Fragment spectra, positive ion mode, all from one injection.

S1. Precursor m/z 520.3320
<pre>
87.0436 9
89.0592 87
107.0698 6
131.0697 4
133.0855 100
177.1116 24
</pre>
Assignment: Putatively undecaethylene glycol (C22H46O12, [M+NH4]+): O(CCOCCO)CCOCCOCCOCCOCCOCCOCCOCCOCCO No standard was run, so an isomer is possible. RT 3.8 min.
Fragment ions: 87.0436 C4H7O2+; 89.0592 C4H9O2+; 131.0697 C6H11O3+; 133.0855 C6H13O3+; 177.1116 C8H17O4+

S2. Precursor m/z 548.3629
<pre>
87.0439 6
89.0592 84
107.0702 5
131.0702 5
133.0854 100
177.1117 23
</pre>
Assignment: Ion C24H54NO12+, likely [M+NH4]+ of C24H50O12; structure open. Estimated probability 0.95. RT 3.8 min.
Candidates for C24H50O12 [M+NH4]+, with the chance of each: CCOCCOCCOCCOCCOCCOCCOCCOCCOCCOCCOCCO (in silico) 13%; not listed 87%
Fragment ions: 87.0439 C4H7O2+; 89.0592 C4H9O2+; 107.0702 C4H11O3+; 131.0702 C6H11O3+; 133.0854 C6H13O3+; 177.1117 C8H17O4+

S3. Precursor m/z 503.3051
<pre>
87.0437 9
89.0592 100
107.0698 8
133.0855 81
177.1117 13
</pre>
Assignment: Level 2: undecaethylene glycol | C22H46O12 | [M+H]+ | C(COCCOCCOCCOCCOCCOCCOCCO)OCCOCCOCCO A positional isomer or stereoisomer could give the same spectrum. RT 3.8 min.
Fragment ions: 87.0437 C4H7O2+; 89.0592 C4H9O2+; 107.0698 C4H11O3+; 133.0855 C6H13O3+; 177.1117 C8H17O4+

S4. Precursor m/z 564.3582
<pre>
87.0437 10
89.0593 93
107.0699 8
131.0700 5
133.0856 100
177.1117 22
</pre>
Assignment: [M+NH4]+ of C24H50O13. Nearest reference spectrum dodecaethylene glycol, OCCOCCOCCOCCOCCOCCOCCOCCOCCOCCOCCOCCO; the fit is partial, so an isomer is as likely. RT 4.0 min.
Fragment ions: 87.0437 C4H7O2+; 89.0593 C4H9O2+; 131.0700 C6H11O3+; 133.0856 C6H13O3+; 177.1117 C8H17O4+

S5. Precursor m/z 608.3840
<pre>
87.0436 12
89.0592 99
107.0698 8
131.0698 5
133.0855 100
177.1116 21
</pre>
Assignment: Formula C26H54O14, ion [M+NH4]+. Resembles HO-PEG13-OH (OCCOCCOCCOCCOCCOCCOCCOCCOCCOCCOCCOCCOCCO) but not peak for peak; possibly an isomer. RT 4.1 min.
Fragment ions: 87.0436 C4H7O2+; 89.0592 C4H9O2+; 133.0855 C6H13O3+; 177.1116 C8H17O4+

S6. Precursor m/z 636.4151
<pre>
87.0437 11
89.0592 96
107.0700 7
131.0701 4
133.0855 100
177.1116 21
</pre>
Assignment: Ion C28H62NO14+, likely [M+NH4]+ of C28H58O14; structure open. Likely class: Organooxygen compounds. Estimated probability 0.93. RT 4.2 min.
Candidates for C28H58O14 [M+NH4]+, with the chance of each: CCOCCOCCOCCOCCOCCOCCOCCOCCOCCOCCOCCOCCOCCO 19%; OCCOCCOCCOCCOCCOCCOCCCCOCCOCCOCCOCCOCCOCCO (in silico) 13%; not listed 68%
Fragment ions: 87.0437 C4H7O2+; 89.0592 C4H9O2+; 107.0700 C4H11O3+; 131.0701 C6H11O3+; 133.0855 C6H13O3+; 177.1116 C8H17O4+

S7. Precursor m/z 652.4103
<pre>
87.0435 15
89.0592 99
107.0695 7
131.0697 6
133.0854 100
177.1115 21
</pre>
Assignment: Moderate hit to HO-PEG14-OH, OCCOCCOCCOCCOCCOCCOCCOCCOCCOCCOCCOCCOCCOCCO; C28H58O15 as [M+NH4]+. The formula is firmer than the structure. RT 4.3 min.
Fragment ions: 87.0435 C4H7O2+; 89.0592 C4H9O2+; 131.0697 C6H11O3+; 133.0854 C6H13O3+; 177.1115 C8H17O4+

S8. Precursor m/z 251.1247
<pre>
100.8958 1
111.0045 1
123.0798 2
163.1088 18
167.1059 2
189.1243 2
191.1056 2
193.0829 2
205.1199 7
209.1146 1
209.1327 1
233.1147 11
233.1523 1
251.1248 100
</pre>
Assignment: Ion C12H20NaO4+, likely [M+Na]+ of C12H20O4; structure open. Estimated probability 0.97. RT 4.6 min.
Fragment ions: 111.0045 C3H4NaO3+; 123.0798 C8H11O+; 163.1088 C9H16NaO+; 167.1059 C10H15O2+; 189.1243 C11H18NaO+; 191.1056 C12H15O2+; 193.0829 C9H14NaO3+; 205.1199 C11H18NaO2+; 209.1146 C10H18NaO3+; 233.1147 C12H18NaO3+; 251.1248 C12H20NaO4+ (precursor)

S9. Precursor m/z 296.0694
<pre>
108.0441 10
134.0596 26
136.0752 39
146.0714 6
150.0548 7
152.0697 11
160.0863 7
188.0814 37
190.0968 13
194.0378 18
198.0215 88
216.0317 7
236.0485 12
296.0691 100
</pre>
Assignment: Neutral formula C12H13N3O4S ([M+H]+); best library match Acetyl-sulfamethoxazole, SMILES CC(=O)Nc1ccc(S(=O)(=O)Nc2cc(C)on2)cc1. A positional isomer or stereoisomer could give the same spectrum. (Benzenoids > Benzene and substituted derivatives). RT 4.7 min.
Fragment ions: 108.0441 C6H6NO+; 134.0596 C8H8NO+; 136.0752 C8H10NO+; 146.0714 C8H8N3+; 150.0548 C8H8NO2+; 160.0863 C9H10N3+; 188.0814 C10H10N3O+; 190.0968 C10H12N3O+; 194.0378 C8H8N3OS+; 198.0215 C8H8NO3S+; 236.0485 C10H10N3O2S+; 296.0691 C12H14N3O4S+ (precursor)

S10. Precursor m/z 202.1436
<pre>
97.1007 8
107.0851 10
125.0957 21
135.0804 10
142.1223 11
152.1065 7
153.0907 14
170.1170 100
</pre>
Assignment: Ion C10H20NO3+, likely [M+H]+ of C10H19NO3; structure open. Likely class: Fatty Acyls. Estimated probability 0.98. RT 4.9 min.
Candidates for C10H19NO3 [M+H]+, with the chance of each: methyl 9-amino-9-oxononanoate, COC(=O)CCCCCCCC(N)=O 42%; 10-amino-10-oxodecanoic acid, NC(=O)CCCCCCCCC(=O)O 3%; 8-amino-3,6-dimethyl-8-oxooctanoic acid, CC(CCC(C)CC(=O)O)CC(N)=O 3%; not listed 52%
Fragment ions: 97.1007 C7H13+; 107.0851 C8H11+; 125.0957 C8H13O+; 135.0804 C9H11O+; 142.1223 C8H16NO+; 152.1065 C9H14NO+; 153.0907 C9H13O2+; 170.1170 C9H16NO2+

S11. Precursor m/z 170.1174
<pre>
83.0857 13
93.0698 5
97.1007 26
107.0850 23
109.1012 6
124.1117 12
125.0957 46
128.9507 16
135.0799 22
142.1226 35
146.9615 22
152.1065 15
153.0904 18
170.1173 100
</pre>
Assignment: Composition C9H16NO2+; not identified further. Possibly formed in the source. Estimated probability 1.00. RT 4.9 min.
Fragment ions: 83.0857 C6H11+; 93.0698 C7H9+; 97.1007 C7H13+; 107.0850 C8H11+; 109.1012 C8H13+; 124.1117 C8H14N+; 125.0957 C8H13O+; 135.0799 C9H11O+; 142.1226 C8H16NO+; 152.1065 C9H14NO+; 153.0904 C9H13O2+; 170.1173 C9H16NO2+ (precursor)

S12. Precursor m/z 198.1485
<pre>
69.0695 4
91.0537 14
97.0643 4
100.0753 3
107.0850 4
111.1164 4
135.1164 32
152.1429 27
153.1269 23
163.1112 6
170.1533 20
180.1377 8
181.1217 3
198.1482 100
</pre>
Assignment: Composition C11H20NO2+; not identified further. Estimated probability 1.00. RT 5.0 min.
Fragment ions: 69.0695 C5H9+; 91.0537 C7H7+; 97.0643 C6H9O+; 100.0753 C5H10NO+; 107.0850 C8H11+; 111.1164 C8H15+; 135.1164 C10H15+; 152.1429 C10H18N+; 153.1269 C10H17O+; 163.1112 C11H15O+; 170.1533 C10H20NO+; 180.1377 C11H18NO+; 181.1217 C11H17O2+; 198.1482 C11H20NO2+ (precursor)

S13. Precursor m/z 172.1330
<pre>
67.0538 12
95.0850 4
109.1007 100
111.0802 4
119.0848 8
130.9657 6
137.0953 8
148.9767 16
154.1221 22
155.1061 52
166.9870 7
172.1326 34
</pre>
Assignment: Composition C9H18NO2+; not identified further. Likely class: Lactones. Estimated probability 1.00. RT 5.1 min.
Fragment ions: 67.0538 C5H7+; 95.0850 C7H11+; 109.1007 C8H13+; 111.0802 C7H11O+; 119.0848 C9H11+; 137.0953 C9H13O+; 154.1221 C9H16NO+; 155.1061 C9H15O2+; 172.1326 C9H18NO2+ (precursor)

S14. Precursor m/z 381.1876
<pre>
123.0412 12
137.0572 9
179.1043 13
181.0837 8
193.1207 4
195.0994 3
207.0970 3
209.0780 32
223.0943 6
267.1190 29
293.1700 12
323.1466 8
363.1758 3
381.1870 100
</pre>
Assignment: Ion C18H30NaO7+, likely [M+Na]+ of C18H30O7; structure open. Estimated probability 0.92. RT 5.2 min.
Fragment ions: 123.0412 C5H8NaO2+; 137.0572 C6H10NaO2+; 179.1043 C9H16NaO2+; 181.0837 C8H14NaO3+; 193.1207 C12H17O2+; 195.0994 C9H16NaO3+; 209.0780 C9H14NaO4+; 267.1190 C12H20NaO5+; 363.1758 C18H28NaO6+; 381.1870 C18H30NaO7+ (precursor)

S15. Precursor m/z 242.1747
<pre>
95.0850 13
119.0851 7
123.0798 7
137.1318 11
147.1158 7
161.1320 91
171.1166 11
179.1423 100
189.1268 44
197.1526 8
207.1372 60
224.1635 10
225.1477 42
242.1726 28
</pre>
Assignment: Composition C13H24NO3+; not identified further. Estimated probability 0.99. RT 5.6 min.
Fragment ions: 95.0850 C7H11+; 119.0851 C9H11+; 123.0798 C8H11O+; 137.1318 C10H17+; 147.1158 C11H15+; 161.1320 C12H17+; 171.1166 C13H15+; 179.1423 C12H19O+; 189.1268 C13H17O+; 197.1526 C12H21O2+; 207.1372 C13H19O2+; 224.1635 C13H22NO2+; 225.1477 C13H21O3+; 242.1726 C13H24NO3+ (precursor)

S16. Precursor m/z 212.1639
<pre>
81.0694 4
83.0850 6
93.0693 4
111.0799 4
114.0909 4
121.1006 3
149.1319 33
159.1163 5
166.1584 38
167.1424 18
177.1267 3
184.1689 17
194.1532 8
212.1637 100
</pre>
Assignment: Composition C12H22NO2+; not identified further. Estimated probability 1.00. RT 5.7 min.
Fragment ions: 81.0694 C6H9+; 83.0850 C6H11+; 93.0693 C7H9+; 111.0799 C7H11O+; 114.0909 C6H12NO+; 121.1006 C9H13+; 149.1319 C11H17+; 159.1163 C12H15+; 166.1584 C11H20N+; 167.1424 C11H19O+; 177.1267 C12H17O+; 184.1689 C11H22NO+; 194.1532 C12H20NO+; 212.1637 C12H22NO2+ (precursor)

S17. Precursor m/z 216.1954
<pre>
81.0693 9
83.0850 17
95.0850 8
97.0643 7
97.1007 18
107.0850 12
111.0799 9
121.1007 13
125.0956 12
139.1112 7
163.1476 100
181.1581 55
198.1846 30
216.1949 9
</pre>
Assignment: Composition C12H26NO2+; not identified further. Estimated probability 1.00. RT 5.9 min.
Fragment ions: 81.0693 C6H9+; 83.0850 C6H11+; 95.0850 C7H11+; 97.0643 C6H9O+; 97.1007 C7H13+; 107.0850 C8H11+; 111.0799 C7H11O+; 121.1007 C9H13+; 139.1112 C9H15O+; 163.1476 C12H19+; 181.1581 C12H21O+; 198.1846 C12H24NO+; 216.1949 C12H26NO2+ (precursor)

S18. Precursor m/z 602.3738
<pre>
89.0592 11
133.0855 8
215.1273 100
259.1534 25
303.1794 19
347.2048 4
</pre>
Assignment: Ion C27H56NO13+, likely [M+NH4]+ of C27H52O13; structure open. Estimated probability 0.97. RT 6.0 min.
Candidates for C27H52O13 [M+NH4]+, with the chance of each: O=C(O)CCCCCCCC(=O)OCCOCCOCCOCCOCCOCCOCCOCCOCCO (in silico) 15%; O=C(CCCCCCCC(=O)OCCOCCOCCOCCOCCO)OCCOCCOCCOCCO (in silico) 7%; not listed 78%
Fragment ions: 89.0592 C4H9O2+; 133.0855 C6H13O3+; 215.1273 C11H19O4+; 259.1534 C13H23O5+; 303.1794 C15H27O6+

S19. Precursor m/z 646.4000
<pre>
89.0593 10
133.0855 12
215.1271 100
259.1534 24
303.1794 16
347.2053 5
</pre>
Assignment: Ion C29H60NO14+, likely [M+NH4]+ of C29H56O14; structure open. Estimated probability 0.97. RT 6.1 min.
Candidates for C29H56O14 [M+NH4]+, with the chance of each: O=C(O)CCCCCCCC(=O)OCCOCCOCCOCCOCCOCCOCCOCCOCCOCCO (in silico) 16%; not listed 84%
Fragment ions: 89.0593 C4H9O2+; 133.0855 C6H13O3+; 215.1271 C11H19O4+; 259.1534 C13H23O5+; 303.1794 C15H27O6+; 347.2053 C17H31O7+

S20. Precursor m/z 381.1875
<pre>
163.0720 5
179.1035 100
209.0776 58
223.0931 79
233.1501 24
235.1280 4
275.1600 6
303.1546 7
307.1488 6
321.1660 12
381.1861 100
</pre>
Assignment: Ion C18H30NaO7+, likely [M+Na]+ of C18H30O7; structure open. Estimated probability 0.96. RT 6.3 min.
Fragment ions: 163.0720 C8H12NaO2+; 179.1035 C9H16NaO2+; 209.0776 C9H14NaO4+; 223.0931 C10H16NaO4+; 233.1501 C13H22NaO2+; 275.1600 C15H24NaO3+; 303.1546 C16H24NaO4+; 321.1660 C16H26NaO5+; 381.1861 C18H30NaO7+ (precursor)

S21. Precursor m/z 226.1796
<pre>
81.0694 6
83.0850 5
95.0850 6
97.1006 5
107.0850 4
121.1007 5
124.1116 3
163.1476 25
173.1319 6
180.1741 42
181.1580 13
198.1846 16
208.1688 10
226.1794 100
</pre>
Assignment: Composition C13H24NO2+; not identified further. Estimated probability 1.00. RT 6.4 min.
Fragment ions: 81.0694 C6H9+; 83.0850 C6H11+; 95.0850 C7H11+; 97.1006 C7H13+; 107.0850 C8H11+; 121.1007 C9H13+; 124.1116 C8H14N+; 163.1476 C12H19+; 173.1319 C13H17+; 180.1741 C12H22N+; 181.1580 C12H21O+; 198.1846 C12H24NO+; 208.1688 C13H22NO+; 226.1794 C13H24NO2+ (precursor)

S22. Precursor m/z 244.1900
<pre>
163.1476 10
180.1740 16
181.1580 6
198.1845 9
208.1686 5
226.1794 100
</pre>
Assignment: Ion C13H26NO3+, likely [M+H]+ of C13H25NO3; structure open. Likely class: Fatty Acyls. Estimated probability 0.96. RT 6.4 min.
Candidates for C13H25NO3 [M+H]+, with the chance of each: 13-amino-13-oxotridecanoic acid, NC(=O)CCCCCCCCCCCC(=O)O (in silico) 21%; not listed 79%
Fragment ions: 163.1476 C12H19+; 180.1740 C12H22N+; 181.1580 C12H21O+; 198.1845 C12H24NO+; 208.1686 C13H22NO+; 226.1794 C13H24NO2+

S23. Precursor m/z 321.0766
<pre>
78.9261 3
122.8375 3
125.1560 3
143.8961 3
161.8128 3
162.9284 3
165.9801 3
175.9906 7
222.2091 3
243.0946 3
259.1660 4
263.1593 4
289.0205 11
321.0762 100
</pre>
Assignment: Unknown. RT 6.6 min.

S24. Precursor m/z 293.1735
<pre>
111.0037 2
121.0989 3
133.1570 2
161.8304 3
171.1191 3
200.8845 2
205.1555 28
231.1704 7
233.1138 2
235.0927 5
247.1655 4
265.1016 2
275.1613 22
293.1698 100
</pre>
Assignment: Unknown. RT 6.8 min.

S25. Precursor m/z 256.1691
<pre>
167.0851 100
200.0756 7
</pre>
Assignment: Composition C17H22NO+; not identified further. Estimated probability 0.99. RT 6.8 min.
Fragment ions: 167.0851 C13H11+

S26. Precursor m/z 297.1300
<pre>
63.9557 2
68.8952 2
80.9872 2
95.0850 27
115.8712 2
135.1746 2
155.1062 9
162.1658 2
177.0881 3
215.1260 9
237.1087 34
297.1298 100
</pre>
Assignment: Ion C13H22NaO6+, likely [M+Na]+ of C13H22O6; structure open. Likely class: Carboxylic acids and derivatives. Estimated probability 0.99. RT 7.0 min.
Candidates for C13H22O6 [M+Na]+, with the chance of each: 4,7-diacetyloxyheptyl acetate, CC(=O)OCCCC(CCCOC(C)=O)OC(C)=O 4%; 2,2-bis(acetyloxymethyl)pentyl acetate, CCCC(COC(C)=O)(COC(C)=O)COC(C)=O 4%; (3,5-diacetyloxy-2,4-dimethylpentyl) acetate, CC(=O)OCC(C)C(OC(C)=O)C(C)COC(C)=O 4%; CCCCC(OC(C)=O)C(COC(C)=O)OC(C)=O (in silico) 3%; not listed 85%
Fragment ions: 95.0850 C7H11+; 155.1062 C9H15O2+; 177.0881 C9H14NaO2+; 215.1260 C11H19O4+; 237.1087 C11H18NaO4+; 297.1298 C13H22NaO6+ (precursor)

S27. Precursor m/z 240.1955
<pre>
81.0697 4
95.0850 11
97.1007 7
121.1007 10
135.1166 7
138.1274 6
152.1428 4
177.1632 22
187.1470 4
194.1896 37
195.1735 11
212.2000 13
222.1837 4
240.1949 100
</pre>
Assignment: Composition C14H26NO2+; not identified further. Estimated probability 1.00. RT 7.1 min.
Candidates, with the chance of each: 14-amino-14-oxotetradecanoic acid, NC(=O)CCCCCCCCCCCCC(=O)O as [M+H-H2O]+ (in silico) 11%; azacyclopentadecane-2,15-dione, O=C1CCCCCCCCCCCCC(=O)N1 as [M+H]+ 9%; 13-cyanotridecanoic acid, N#CCCCCCCCCCCCCC(=O)O as [M+H]+ 5%; not listed 75%
Fragment ions: 81.0697 C6H9+; 95.0850 C7H11+; 97.1007 C7H13+; 121.1007 C9H13+; 135.1166 C10H15+; 138.1274 C9H16N+; 152.1428 C10H18N+; 177.1632 C13H21+; 187.1470 C14H19+; 194.1896 C13H24N+; 195.1735 C13H23O+; 212.2000 C13H26NO+; 222.1837 C14H24NO+; 240.1949 C14H26NO2+ (precursor)

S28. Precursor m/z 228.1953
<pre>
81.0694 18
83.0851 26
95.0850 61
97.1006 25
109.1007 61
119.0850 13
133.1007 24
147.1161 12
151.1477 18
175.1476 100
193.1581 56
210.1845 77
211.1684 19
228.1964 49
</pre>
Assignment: Composition C13H26NO2+; not identified further. Estimated probability 1.00. RT 7.1 min.
Fragment ions: 81.0694 C6H9+; 83.0851 C6H11+; 95.0850 C7H11+; 97.1006 C7H13+; 109.1007 C8H13+; 119.0850 C9H11+; 133.1007 C10H13+; 147.1161 C11H15+; 151.1477 C11H19+; 175.1476 C13H19+; 193.1581 C13H21O+; 210.1845 C13H24NO+; 211.1684 C13H23O2+; 228.1964 C13H26NO2+ (precursor)

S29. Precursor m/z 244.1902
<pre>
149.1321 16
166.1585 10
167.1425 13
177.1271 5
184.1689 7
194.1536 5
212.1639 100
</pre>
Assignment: Ion C13H26NO3+, likely [M+H]+ of C13H25NO3; structure open. Likely class: Fatty Acyls. Estimated probability 0.97. RT 7.2 min.
Fragment ions: 149.1321 C11H17+; 166.1585 C11H20N+; 167.1425 C11H19O+; 177.1271 C12H17O+; 184.1689 C11H22NO+; 194.1536 C12H20NO+; 212.1639 C12H22NO2+

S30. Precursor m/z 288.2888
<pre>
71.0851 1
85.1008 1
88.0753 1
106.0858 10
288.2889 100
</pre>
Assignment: Composition C17H38NO2+; not identified further. Estimated probability 1.00. RT 7.4 min.
Fragment ions: 71.0851 C5H11+; 85.1008 C6H13+; 288.2889 C17H38NO2+ (precursor)

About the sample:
MS platform: LTQ Orbitrap Elite
Sample metadata: material: sea spray aerosol on filter; run type: standard
Project: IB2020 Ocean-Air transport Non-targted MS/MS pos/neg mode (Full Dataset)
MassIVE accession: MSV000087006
